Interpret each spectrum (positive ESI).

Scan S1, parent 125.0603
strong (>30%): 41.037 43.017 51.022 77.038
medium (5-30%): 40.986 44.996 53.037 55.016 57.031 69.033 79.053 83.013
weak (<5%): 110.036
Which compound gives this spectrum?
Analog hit: 1,3-Cyclohexanedione | O=C1CCCC(=O)C1 | [M+H]+ | delta +12.0000 | +C. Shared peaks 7, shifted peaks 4. So [M+H]+ of C7H8O2. The formula is firmer than the structure. Retention time: 96 s.
Peak assignments: 83.013: C4H3O2+ (loss of C3H6); 79.053: C6H7+ (loss of CH2O2); 77.038: C6H5+ (loss of CH4O2); 69.033: C4H5O+ (loss of C3H4O); 51.022: C4H3+ (loss of C3H6O2); 44.996: CHO2+ (loss of C6H8); 43.017: C2H3O+ (loss of C5H6O); 41.037: C3H5+ (loss of C4H4O2)

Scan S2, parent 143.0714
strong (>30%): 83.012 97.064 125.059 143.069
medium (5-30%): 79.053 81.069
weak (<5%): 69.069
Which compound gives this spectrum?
Composition C7H11O3+; not identified further. Retention time: 99 s.
Peak assignments: 143.069: C7H11O3+ (precursor); 125.059: C7H9O2+ (loss of H2O); 97.064: C6H9O+ (loss of CH2O2); 83.012: C4H3O2+ (loss of C3H8O); 81.069: C6H9+ (loss of CH2O3); 79.053: C6H7+ (loss of CH2O2 + H2O)

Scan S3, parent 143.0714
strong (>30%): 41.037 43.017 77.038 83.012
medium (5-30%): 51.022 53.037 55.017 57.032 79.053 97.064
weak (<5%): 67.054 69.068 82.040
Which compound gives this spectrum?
Ion C7H11O3+, likely [M+H]+ of C7H10O3; structure open. Retention time: 96 s.
Peak assignments: 97.064: C6H9O+ (loss of CH2O2); 83.012: C4H3O2+ (loss of C3H8O); 79.053: C6H7+ (loss of CH2O2 + H2O); 77.038: C6H5+ (loss of CH6O3); 57.032: C3H5O+ (loss of C4H6O2); 55.017: C3H3O+ (loss of C4H8O2); 53.037: C4H5+ (loss of C3H6O3); 51.022: C4H3+ (loss of C3H8O3); 43.017: C2H3O+ (loss of C5H8O2); 41.037: C3H5+ (loss of C4H6O3)

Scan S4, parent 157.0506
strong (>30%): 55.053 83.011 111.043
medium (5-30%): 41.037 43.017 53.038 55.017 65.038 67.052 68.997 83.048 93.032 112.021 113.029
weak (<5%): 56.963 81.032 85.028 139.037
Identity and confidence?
Ion C7H9O4+, likely [M+H]+ of C7H8O4; structure open. Retention time: 98 s.
Peak assignments: 139.037: C7H7O3+ (loss of H2O); 111.043: C6H7O2+ (loss of CH2O2); 93.032: C6H5O+ (loss of CH2O2 + H2O); 85.028: C4H5O2+ (loss of C3H4O2); 83.048: C5H7O+ (loss of C2H2O3); 81.032: C5H5O+ (loss of C2H4O3); 68.997: C3HO2+ (loss of C4H8O2); 65.038: C5H5+ (loss of C2H4O4); 55.053: C4H7+ (loss of C3H2O4); 55.017: C3H3O+ (loss of C4H6O3); 53.038: C4H5+ (loss of C3H4O4); 43.017: C2H3O+ (loss of C5H6O3); 41.037: C3H5+ (loss of C4H4O4)
Chance of each structure for C7H8O4 [M+H]+: 8% 2,5-bis(hydroxymethyl)pyran-4-one, O=c1cc(CO)occ1CO; 4% 3-hydroxy-2-(hydroxymethyl)-6-methylpyran-4-one, Cc1cc(=O)c(O)c(CO)o1; 4% 3-hydroxy-6-(hydroxymethyl)-2-methylpyran-4-one, Cc1oc(CO)cc(=O)c1O; 84% not listed

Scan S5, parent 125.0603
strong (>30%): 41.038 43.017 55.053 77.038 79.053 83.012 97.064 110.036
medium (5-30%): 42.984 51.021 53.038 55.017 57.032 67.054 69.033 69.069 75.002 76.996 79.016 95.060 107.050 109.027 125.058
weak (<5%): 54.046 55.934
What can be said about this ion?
Composition C7H9O2+; not identified further. Retention time: 95 s.
Peak assignments: 125.058: C7H9O2+ (precursor); 110.036: C6H6O2+•; 109.027: C6H5O2+ (loss of CH4); 97.064: C6H9O+ (loss of CO); 83.012: C4H3O2+ (loss of C3H6); 79.053: C6H7+ (loss of CH2O2); 77.038: C6H5+ (loss of CH4O2); 69.069: C5H9+ (loss of C2O2); 69.033: C4H5O+ (loss of C3H4O); 67.054: C5H7+ (loss of C2H2O2); 55.053: C4H7+ (loss of C3H2O2); 55.017: C3H3O+ (loss of C4H6O); 53.038: C4H5+ (loss of C3H4O2); 43.017: C2H3O+ (loss of C5H6O); 41.038: C3H5+ (loss of C4H4O2)

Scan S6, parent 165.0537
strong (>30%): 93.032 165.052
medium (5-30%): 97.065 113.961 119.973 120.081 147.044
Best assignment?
Unknown. Retention time: 95 s.

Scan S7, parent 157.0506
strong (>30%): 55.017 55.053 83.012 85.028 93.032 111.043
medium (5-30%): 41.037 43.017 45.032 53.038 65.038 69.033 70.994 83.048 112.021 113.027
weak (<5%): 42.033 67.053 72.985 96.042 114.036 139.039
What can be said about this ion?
Ion C7H9O4+, likely [M+H]+ of C7H8O4; structure open. Retention time: 96 s.
Peak assignments: 111.043: C6H7O2+ (loss of CH2O2); 93.032: C6H5O+ (loss of CH2O2 + H2O); 85.028: C4H5O2+ (loss of C3H4O2); 83.048: C5H7O+ (loss of C2H2O3); 83.012: C4H3O2+ (loss of C3H6O2); 69.033: C4H5O+ (loss of C3H4O3); 65.038: C5H5+ (loss of C2H4O4); 55.053: C4H7+ (loss of C3H2O4); 55.017: C3H3O+ (loss of C4H6O3); 53.038: C4H5+ (loss of C3H4O4); 43.017: C2H3O+ (loss of C5H6O3); 41.037: C3H5+ (loss of C4H4O4)
Chance of each structure for C7H8O4 [M+H]+: 8% 2,5-bis(hydroxymethyl)pyran-4-one, O=c1cc(CO)occ1CO; 4% 3-hydroxy-2-(hydroxymethyl)-6-methylpyran-4-one, Cc1cc(=O)c(O)c(CO)o1; 4% 3-hydroxy-6-(hydroxymethyl)-2-methylpyran-4-one, Cc1oc(CO)cc(=O)c1O; 84% not listed

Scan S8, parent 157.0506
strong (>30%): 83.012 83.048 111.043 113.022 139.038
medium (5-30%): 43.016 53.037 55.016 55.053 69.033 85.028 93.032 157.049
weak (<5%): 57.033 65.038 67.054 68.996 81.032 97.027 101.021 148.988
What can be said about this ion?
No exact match. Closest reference: Monomethyl glutaric acid, COC(=O)CCCC(=O)O ([M+H-H2O]+ 129.0546), shifted by +27.9949 (+CO). (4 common, 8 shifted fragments) That gives C7H9O4+. The scaffold is a hypothesis. Retention time: 96 s.
Peak assignments: 157.049: C7H9O4+ (precursor); 139.038: C7H7O3+ (loss of H2O); 113.022: C5H5O3+ (loss of C2H4O); 111.043: C6H7O2+ (loss of CH2O2); 97.027: C5H5O2+ (loss of C2H4O2); 93.032: C6H5O+ (loss of CH2O2 + H2O); 85.028: C4H5O2+ (loss of C3H4O2); 83.048: C5H7O+ (loss of C2H2O3); 83.012: C4H3O2+ (loss of C3H6O2); 81.032: C5H5O+ (loss of C2H4O3); 69.033: C4H5O+ (loss of C3H4O3); 67.054: C5H7+ (loss of C2H2O4); 65.038: C5H5+ (loss of C2H4O4); 57.033: C3H5O+ (loss of C4H4O3); 55.053: C4H7+ (loss of C3H2O4); 55.016: C3H3O+ (loss of C4H6O3); 53.037: C4H5+ (loss of C3H4O4)

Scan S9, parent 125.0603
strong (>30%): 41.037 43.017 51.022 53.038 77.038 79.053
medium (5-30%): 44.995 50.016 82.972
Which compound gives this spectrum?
Composition C7H9O2+; not identified further. Retention time: 95 s.
Peak assignments: 79.053: C6H7+ (loss of CH2O2); 77.038: C6H5+ (loss of CH4O2); 53.038: C4H5+ (loss of C3H4O2); 51.022: C4H3+ (loss of C3H6O2); 43.017: C2H3O+ (loss of C5H6O)

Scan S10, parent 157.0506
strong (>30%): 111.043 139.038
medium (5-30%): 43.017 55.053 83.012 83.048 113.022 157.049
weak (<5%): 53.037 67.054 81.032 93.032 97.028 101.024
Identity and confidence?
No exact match. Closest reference: Monomethyl glutaric acid, COC(=O)CCCC(=O)O ([M+H-H2O]+ 129.0546), shifted by +27.9949 (+CO). 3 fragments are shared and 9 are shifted. That gives C7H9O4+. The formula is firmer than the structure. Retention time: 97 s.
Peak assignments: 157.049: C7H9O4+ (precursor); 139.038: C7H7O3+ (loss of H2O); 113.022: C5H5O3+ (loss of C2H4O); 111.043: C6H7O2+ (loss of CH2O2); 101.024: C4H5O3+ (loss of C3H4O); 97.028: C5H5O2+ (loss of C2H4O2); 93.032: C6H5O+ (loss of CH2O2 + H2O); 83.048: C5H7O+ (loss of C2H2O3); 83.012: C4H3O2+ (loss of C3H6O2); 81.032: C5H5O+ (loss of C2H4O3); 67.054: C5H7+ (loss of C2H2O4); 55.053: C4H7+ (loss of C3H2O4)

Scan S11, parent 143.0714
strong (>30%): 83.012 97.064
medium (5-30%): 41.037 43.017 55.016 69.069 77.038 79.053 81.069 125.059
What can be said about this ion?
Composition C7H11O3+; not identified further. Retention time: 96 s.
Peak assignments: 125.059: C7H9O2+ (loss of H2O); 97.064: C6H9O+ (loss of CH2O2); 83.012: C4H3O2+ (loss of C3H8O); 81.069: C6H9+ (loss of CH2O3); 79.053: C6H7+ (loss of CH2O2 + H2O); 77.038: C6H5+ (loss of CH6O3); 69.069: C5H9+ (loss of C2H2O3); 55.016: C3H3O+ (loss of C4H8O2); 43.017: C2H3O+ (loss of C5H8O2); 41.037: C3H5+ (loss of C4H6O3)

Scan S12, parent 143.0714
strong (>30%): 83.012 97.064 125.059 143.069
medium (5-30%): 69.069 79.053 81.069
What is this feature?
Composition C7H11O3+; not identified further. Retention time: 97 s.
Peak assignments: 143.069: C7H11O3+ (precursor); 125.059: C7H9O2+ (loss of H2O); 97.064: C6H9O+ (loss of CH2O2); 83.012: C4H3O2+ (loss of C3H8O); 81.069: C6H9+ (loss of CH2O3); 79.053: C6H7+ (loss of CH2O2 + H2O); 69.069: C5H9+ (loss of C2H2O3)

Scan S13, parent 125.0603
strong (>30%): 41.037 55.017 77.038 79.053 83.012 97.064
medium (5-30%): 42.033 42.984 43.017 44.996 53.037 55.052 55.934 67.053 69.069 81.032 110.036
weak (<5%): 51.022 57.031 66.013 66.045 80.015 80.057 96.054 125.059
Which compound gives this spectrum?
Composition C7H9O2+; not identified further. Retention time: 96 s.
Peak assignments: 125.059: C7H9O2+ (precursor); 110.036: C6H6O2+•; 97.064: C6H9O+ (loss of CO); 83.012: C4H3O2+ (loss of C3H6); 81.032: C5H5O+ (loss of C2H4O); 79.053: C6H7+ (loss of CH2O2); 77.038: C6H5+ (loss of CH4O2); 69.069: C5H9+ (loss of C2O2); 67.053: C5H7+ (loss of C2H2O2); 55.017: C3H3O+ (loss of C4H6O); 53.037: C4H5+ (loss of C3H4O2); 44.996: CHO2+ (loss of C6H8); 43.017: C2H3O+ (loss of C5H6O); 41.037: C3H5+ (loss of C4H4O2)

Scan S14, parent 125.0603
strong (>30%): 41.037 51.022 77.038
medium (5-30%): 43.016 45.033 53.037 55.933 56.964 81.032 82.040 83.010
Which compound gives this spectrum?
Composition C7H9O2+; not identified further. Retention time: 97 s.
Peak assignments: 77.038: C6H5+ (loss of CH4O2); 53.037: C4H5+ (loss of C3H4O2); 51.022: C4H3+ (loss of C3H6O2); 45.033: C2H5O+ (loss of C5H4O); 41.037: C3H5+ (loss of C4H4O2)

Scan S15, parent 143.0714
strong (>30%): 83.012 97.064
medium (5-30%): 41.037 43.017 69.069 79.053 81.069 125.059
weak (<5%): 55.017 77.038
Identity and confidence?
Composition C7H11O3+; not identified further. Retention time: 97 s.
Peak assignments: 125.059: C7H9O2+ (loss of H2O); 97.064: C6H9O+ (loss of CH2O2); 83.012: C4H3O2+ (loss of C3H8O); 81.069: C6H9+ (loss of CH2O3); 79.053: C6H7+ (loss of CH2O2 + H2O); 77.038: C6H5+ (loss of CH6O3); 69.069: C5H9+ (loss of C2H2O3); 55.017: C3H3O+ (loss of C4H8O2); 43.017: C2H3O+ (loss of C5H8O2); 41.037: C3H5+ (loss of C4H6O3)

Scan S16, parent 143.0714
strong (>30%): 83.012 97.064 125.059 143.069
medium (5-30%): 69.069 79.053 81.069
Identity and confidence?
Composition C7H11O3+; not identified further. Retention time: 96 s.
Peak assignments: 143.069: C7H11O3+ (precursor); 125.059: C7H9O2+ (loss of H2O); 97.064: C6H9O+ (loss of CH2O2); 83.012: C4H3O2+ (loss of C3H8O); 81.069: C6H9+ (loss of CH2O3); 79.053: C6H7+ (loss of CH2O2 + H2O); 69.069: C5H9+ (loss of C2H2O3)

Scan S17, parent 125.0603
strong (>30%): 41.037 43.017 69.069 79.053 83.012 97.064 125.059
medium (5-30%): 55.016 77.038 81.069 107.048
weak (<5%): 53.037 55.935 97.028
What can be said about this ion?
Composition C7H9O2+; not identified further. Retention time: 97 s.
Peak assignments: 125.059: C7H9O2+ (precursor); 107.048: C7H7O+ (loss of H2O); 97.064: C6H9O+ (loss of CO); 83.012: C4H3O2+ (loss of C3H6); 81.069: C6H9+ (loss of CO2); 79.053: C6H7+ (loss of CH2O2); 77.038: C6H5+ (loss of CH4O2); 69.069: C5H9+ (loss of C2O2); 43.017: C2H3O+ (loss of C5H6O); 41.037: C3H5+ (loss of C4H4O2)

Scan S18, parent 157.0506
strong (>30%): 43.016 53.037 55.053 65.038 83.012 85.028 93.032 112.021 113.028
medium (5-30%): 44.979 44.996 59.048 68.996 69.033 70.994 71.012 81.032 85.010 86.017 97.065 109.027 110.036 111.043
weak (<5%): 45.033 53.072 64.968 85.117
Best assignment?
Ion C7H9O4+, likely [M+H]+ of C7H8O4; structure open. Retention time: 97 s.
Peak assignments: 111.043: C6H7O2+ (loss of CH2O2); 110.036: C6H6O2+•; 109.027: C6H5O2+ (loss of CH4O2); 93.032: C6H5O+ (loss of CH2O2 + H2O); 85.028: C4H5O2+ (loss of C3H4O2); 83.012: C4H3O2+ (loss of C3H6O2); 71.012: C3H3O2+ (loss of C4H6O2); 69.033: C4H5O+ (loss of C3H4O3); 68.996: C3HO2+ (loss of C4H8O2); 65.038: C5H5+ (loss of C2H4O4); 59.048: C3H7O+ (loss of C4H2O3); 55.053: C4H7+ (loss of C3H2O4); 53.037: C4H5+ (loss of C3H4O4); 44.996: CHO2+ (loss of C6H8O2)

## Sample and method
Organism or sample type: Aspergillus parvulus
Acquired on: 6545 Q-TOF LC/MS
Study design: Screening of filamentous fungi for production of quinones (toluquinone, terreic acid, anthraquinones) on several agar and liquid media. Extracts of colonies, agar or supernatant were analysed by UHPLC-DAD-QTOF MS to see which strains and media yield the quinones.
Medium: potato dextrose agar
Setting: agar plate screening
Strain: IBT 22039
Study: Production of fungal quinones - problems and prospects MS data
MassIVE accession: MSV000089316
